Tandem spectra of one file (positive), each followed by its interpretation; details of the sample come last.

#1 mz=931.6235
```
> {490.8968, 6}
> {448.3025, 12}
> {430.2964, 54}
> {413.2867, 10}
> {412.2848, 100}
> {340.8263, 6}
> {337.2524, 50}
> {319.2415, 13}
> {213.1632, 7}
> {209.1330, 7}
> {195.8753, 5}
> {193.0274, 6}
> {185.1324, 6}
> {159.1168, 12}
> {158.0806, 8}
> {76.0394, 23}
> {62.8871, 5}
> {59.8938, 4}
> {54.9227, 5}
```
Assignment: Composition C52H87N2O12+; not identified further. Likely class: Steroids and steroid derivatives. Retention 4.5 min.
Fragment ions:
- 76.0394 C2H6NO2+
- 158.0806 C7H12NO3+
- 159.1168 C12H15+
- 185.1324 C14H17+
- 209.1330 C16H17+
- 213.1632 C16H21+
- 319.2415 C24H31+
- 337.2524 C24H33O+
- 412.2848 C26H38NO3+
- 430.2964 C26H40NO4+
Ranked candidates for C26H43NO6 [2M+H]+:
- glycocholic acid, CC(CCC(=O)NCC(=O)O)C1CCC2C3C(O)CC4CC(O)CCC4(C)C3CC(O)C12C 30%
- other 70%

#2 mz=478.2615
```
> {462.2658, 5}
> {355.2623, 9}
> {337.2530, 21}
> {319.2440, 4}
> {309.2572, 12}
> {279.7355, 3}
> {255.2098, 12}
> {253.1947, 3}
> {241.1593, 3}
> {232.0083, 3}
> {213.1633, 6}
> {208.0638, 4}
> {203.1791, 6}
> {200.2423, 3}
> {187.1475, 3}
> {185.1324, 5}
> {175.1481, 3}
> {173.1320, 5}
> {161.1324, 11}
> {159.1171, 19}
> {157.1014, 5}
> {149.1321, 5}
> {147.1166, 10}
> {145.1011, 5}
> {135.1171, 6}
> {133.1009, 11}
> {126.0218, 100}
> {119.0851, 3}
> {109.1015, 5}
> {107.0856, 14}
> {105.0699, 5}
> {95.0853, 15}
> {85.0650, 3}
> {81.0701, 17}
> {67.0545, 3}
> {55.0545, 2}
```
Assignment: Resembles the [M+H-2H2O]+ spectrum of taurohyocholic acid (CC(CCC(=O)NCCS(=O)(=O)O)C1CCC2C3C(O)C(O)C4CC(O)CCC4(C)C3CCC12C, m/z 480.2778); the precursor differs by -H2. 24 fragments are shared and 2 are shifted. That gives C26H40NO5S+. The scaffold is a hypothesis. Retention 4.7 min.
Fragment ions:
- 81.0701 C6H9+
- 85.0650 C5H9O+
- 95.0853 C7H11+
- 105.0699 C8H9+
- 107.0856 C8H11+
- 109.1015 C8H13+
- 119.0851 C9H11+
- 126.0218 C2H8NO3S+
- 133.1009 C10H13+
- 135.1171 C10H15+
- 145.1011 C11H13+
- 147.1166 C11H15+
- 149.1321 C11H17+
- 157.1014 C12H13+
- 159.1171 C12H15+
- 161.1324 C12H17+
- 173.1320 C13H17+
- 175.1481 C13H19+
- 185.1324 C14H17+
- 187.1475 C14H19+
- 208.0638 C7H14NO4S+
- 213.1633 C16H21+
- 309.2572 C23H33+
- 319.2440 C21H35S+
- 337.2530 C24H33O+
- 355.2623 C24H35O2+

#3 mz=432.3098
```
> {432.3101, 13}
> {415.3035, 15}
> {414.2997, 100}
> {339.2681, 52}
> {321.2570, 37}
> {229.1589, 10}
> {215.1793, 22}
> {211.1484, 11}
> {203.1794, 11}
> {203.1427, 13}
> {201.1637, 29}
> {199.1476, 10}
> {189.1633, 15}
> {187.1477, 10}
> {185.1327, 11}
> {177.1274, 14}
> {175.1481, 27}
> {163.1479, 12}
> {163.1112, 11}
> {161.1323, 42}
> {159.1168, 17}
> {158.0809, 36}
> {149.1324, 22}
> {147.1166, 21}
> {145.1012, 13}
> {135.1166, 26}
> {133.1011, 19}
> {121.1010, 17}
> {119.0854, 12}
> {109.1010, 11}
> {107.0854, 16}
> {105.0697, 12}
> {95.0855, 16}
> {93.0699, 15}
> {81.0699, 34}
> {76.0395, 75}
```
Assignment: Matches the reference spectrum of Glycoursodeoxycholic acid. Formula C26H43NO5, ion [M+H-H2O]+, structure CC(CCC(=O)NCC(=O)O)C1CCC2C3C(O)CC4CC(O)CCC4(C)C3CCC12C. Isomers are not excluded. (Lipids and lipid-like molecules > Steroids and steroid derivatives). Retention 4.6 min.
Fragment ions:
- 76.0395 C2H6NO2+
- 81.0699 C6H9+
- 93.0699 C7H9+
- 95.0855 C7H11+
- 105.0697 C8H9+
- 107.0854 C8H11+
- 109.1010 C8H13+
- 119.0854 C9H11+
- 121.1010 C9H13+
- 133.1011 C10H13+
- 135.1166 C10H15+
- 145.1012 C11H13+
- 147.1166 C11H15+
- 149.1324 C11H17+
- 158.0809 C7H12NO3+ (piece *C(C)CCC(=O)NCC(=O)O)
- 159.1168 C12H15+
- 161.1323 C12H17+
- 163.1112 C11H15O+
- 163.1479 C12H19+
- 175.1481 C13H19+
- 177.1274 C12H17O+
- 185.1327 C14H17+
- 187.1477 C14H19+
- 189.1633 C14H21+
- 199.1476 C15H19+
- 201.1637 C15H21+
- 203.1427 C14H19O+
- 203.1794 C15H23+
- 211.1484 C16H19+
- 215.1793 C16H23+
- 229.1589 C16H21O+
- 321.2570 C24H33+
- 339.2681 C24H35O+ (C2H7NO3 lost)
- 414.2997 C26H40NO3+ (H2O lost)
- 432.3101 precursor

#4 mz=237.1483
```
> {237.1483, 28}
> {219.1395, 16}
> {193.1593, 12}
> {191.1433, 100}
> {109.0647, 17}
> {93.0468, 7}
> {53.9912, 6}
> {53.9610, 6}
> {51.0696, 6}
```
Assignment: Likely formula C14H20O3 ([M+H]+, ion C14H21O3+). Retention 4.8 min.
Fragment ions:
- 109.0647 C7H9O+
- 191.1433 C13H19O+ (CH2O2 lost)
- 193.1593 C13H21O+ (CO2 lost)
- 237.1483 precursor

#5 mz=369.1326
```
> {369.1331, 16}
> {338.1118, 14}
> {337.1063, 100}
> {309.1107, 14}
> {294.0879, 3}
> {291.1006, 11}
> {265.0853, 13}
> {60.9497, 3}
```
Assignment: Composition C21H21O6+; not identified further. Retention 4.6 min.
Fragment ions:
- 265.0853 C17H13O3+
- 291.1006 C19H15O3+ (C2H6O3 lost)
- 309.1107 C19H17O4+ (C2H4O2 lost)
- 337.1063 C20H17O5+ (CH4O lost)
- 369.1331 precursor

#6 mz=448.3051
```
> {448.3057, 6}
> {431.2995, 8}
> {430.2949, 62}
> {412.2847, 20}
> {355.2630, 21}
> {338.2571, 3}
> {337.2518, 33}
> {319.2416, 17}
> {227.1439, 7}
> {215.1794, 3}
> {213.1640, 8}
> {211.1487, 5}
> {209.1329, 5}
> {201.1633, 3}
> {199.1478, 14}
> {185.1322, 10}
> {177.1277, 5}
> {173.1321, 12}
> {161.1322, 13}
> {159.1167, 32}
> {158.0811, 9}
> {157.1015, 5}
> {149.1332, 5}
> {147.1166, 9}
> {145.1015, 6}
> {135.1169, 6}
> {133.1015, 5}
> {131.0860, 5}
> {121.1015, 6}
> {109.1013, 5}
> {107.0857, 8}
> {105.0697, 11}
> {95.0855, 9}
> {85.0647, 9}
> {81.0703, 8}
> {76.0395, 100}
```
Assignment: Likely formula C26H41NO5 ([M+H]+, ion C26H42NO5+). Likely class: Steroids and steroid derivatives. Retention 4.6 min.
Fragment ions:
- 76.0395 C2H6NO2+
- 81.0703 C6H9+
- 85.0647 C5H9O+
- 95.0855 C7H11+
- 105.0697 C8H9+
- 107.0857 C8H11+
- 109.1013 C8H13+
- 121.1015 C9H13+
- 131.0860 C10H11+
- 133.1015 C10H13+
- 135.1169 C10H15+
- 145.1015 C11H13+
- 147.1166 C11H15+
- 149.1332 C11H17+
- 157.1015 C12H13+
- 158.0811 C7H12NO3+
- 159.1167 C12H15+
- 161.1322 C12H17+
- 173.1321 C13H17+
- 177.1277 C12H17O+
- 185.1322 C14H17+
- 199.1478 C15H19+
- 209.1329 C16H17+
- 211.1487 C16H19+
- 213.1640 C16H21+
- 227.1439 C16H19O+
- 319.2416 C24H31+
- 337.2518 C24H33O+
- 355.2630 C24H35O2+ (C2H7NO3 lost)
- 412.2847 C26H38NO3+ (2 H2O lost)
- 430.2949 C26H40NO4+ (H2O lost)
- 448.3057 precursor
Ranked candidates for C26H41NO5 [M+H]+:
- 7-oxo-glycolithocholate, CC(CCC(=O)NCC(=O)O)C1CCC2C3C(=O)CC4CC(O)CCC4(C)C3CCC12C 18%
- CC(CCC(=O)NCC(=O)O)C1CCC2C3CC(=O)C4CC(O)CCC4(C)C3CCC12C (in silico) 3%
- other 79%

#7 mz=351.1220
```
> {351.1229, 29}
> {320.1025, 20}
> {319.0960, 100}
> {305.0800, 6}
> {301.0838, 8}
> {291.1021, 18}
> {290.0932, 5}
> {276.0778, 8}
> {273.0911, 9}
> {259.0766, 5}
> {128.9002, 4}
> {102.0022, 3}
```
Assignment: Composition C21H19O5+; not identified further. Retention 4.7 min.
Fragment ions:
- 273.0911 C19H13O2+ (C2H6O3 lost)
- 291.1021 C19H15O3+ (C2H4O2 lost)
- 305.0800 C19H13O4+ (C2H6O lost)
- 319.0960 C20H15O4+ (CH4O lost)
- 320.1025 C20H16O4+•
- 351.1229 precursor

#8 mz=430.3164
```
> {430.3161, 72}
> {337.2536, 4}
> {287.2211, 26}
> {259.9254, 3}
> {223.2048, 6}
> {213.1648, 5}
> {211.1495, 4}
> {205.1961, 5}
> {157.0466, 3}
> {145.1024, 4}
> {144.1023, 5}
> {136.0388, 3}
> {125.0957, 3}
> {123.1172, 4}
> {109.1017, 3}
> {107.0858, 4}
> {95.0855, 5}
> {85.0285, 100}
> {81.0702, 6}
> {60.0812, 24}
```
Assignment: CAR 16:1;O2, C23H43NO6, [M+H]+; acylcarnitine by its class-specific fragments. Retention 5.0 min.
Fragment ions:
- 60.0812 C3H10N+
- 81.0702 C6H9+
- 85.0285 C4H5O2+
- 95.0855 C7H11+
- 144.1023 C7H14NO2+
- 223.2048 C15H27O+
- 287.2211 C16H31O4+
- 430.3161 precursor

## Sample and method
Species: Rattus
Acquired on: Q Exactive
Preparation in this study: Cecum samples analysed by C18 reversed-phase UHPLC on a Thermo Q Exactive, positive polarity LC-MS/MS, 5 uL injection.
Material: cecum
Method: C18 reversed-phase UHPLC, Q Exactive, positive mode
Data set: SEED - Rat Cecum
Accession: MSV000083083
